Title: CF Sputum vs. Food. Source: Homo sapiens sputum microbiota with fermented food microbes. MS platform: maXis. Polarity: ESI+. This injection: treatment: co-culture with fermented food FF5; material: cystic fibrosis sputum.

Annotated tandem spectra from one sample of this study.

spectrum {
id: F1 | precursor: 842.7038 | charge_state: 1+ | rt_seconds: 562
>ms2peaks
86.1049 : 3
93.0695 : 5 [C7H9+]
104.1104 : 4
125.0000 : 6 [C2H6O4P+]
126.0564 : 3
184.0735 : 100
185.0724 : 10
186.0777 : 3
204.0854 : 8
264.2674 : 11
312.2887 : 4
367.1385 : 3
413.3044 : 3
482.5293 : 4
494.5616 : 3
522.5941 : 9
645.6347 : 4
696.4697 : 4
703.6667 : 3
780.5894 : 4
781.5896 : 5
840.6767 : 5
}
Level 4: C49H97NO7P+.

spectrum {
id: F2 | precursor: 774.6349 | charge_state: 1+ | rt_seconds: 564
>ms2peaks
119.9979 : 3
125.0052 : 3
144.0601 : 3
159.9288 : 3
184.0730 : 100
185.0750 : 12
186.0775 : 4
195.0051 : 4 [C5H8O6P+]
239.0963 : 4
265.2542 : 4
344.3130 : 3
365.1532 : 3
367.1463 : 3
377.2628 : 3
389.3542 : 3
421.2877 : 3
449.3118 : 3
494.5656 : 8 [C34H72N+]
589.5588 : 4
633.5877 : 8
772.6222 : 7
774.6450 : 5 [C44H89NO7P+ (precursor)]
}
Level 3: PC O-36:1 | C44H88NO7P | [M+H]+. Sum composition; the individual chains are not resolved.

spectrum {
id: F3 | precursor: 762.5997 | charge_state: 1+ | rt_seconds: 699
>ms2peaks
56.0126 : 6 [C2H2NO+]
86.0964 : 6 [C5H12N+]
101.0693 : 13
102.0899 : 7
104.1045 : 5
156.1006 : 5
166.9550 : 5
184.0728 : 100
185.0755 : 16
247.1732 : 6
265.2498 : 5
275.2320 : 5
287.1513 : 6
523.5872 : 5
577.5358 : 7
579.3573 : 5
605.5635 : 5 [C36H78O4P+ (C6H7NO4 lost)]
616.4933 : 5
677.3549 : 6
714.4623 : 7
760.5692 : 9
762.5990 : 10 [C42H85NO8P+ (precursor)]
}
Level 3: PC 34:0 | C42H84NO8P | [M+H]+.

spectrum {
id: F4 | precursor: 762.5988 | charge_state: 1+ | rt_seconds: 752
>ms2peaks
109.0975 : 8
120.8508 : 13
184.0725 : 100
195.0051 : 10 [C5H8O6P+]
240.0932 : 7
249.1996 : 10
253.2102 : 8
265.2497 : 8
265.2619 : 8
275.1004 : 8
339.2893 : 7 [C21H39O3+]
384.3030 : 7
424.3206 : 8 [C21H47NO5P+]
583.3840 : 8
588.5567 : 9 [C35H74NO5+ (C7H11O3P lost)]
627.2656 : 8
630.6107 : 7
662.6425 : 10
662.6812 : 15
663.6230 : 9
759.7205 : 8
762.6061 : 13 [C42H85NO8P+ (precursor)]
}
phosphatidylcholine; PC 34:0; C42H84NO8P; [M+H]+.
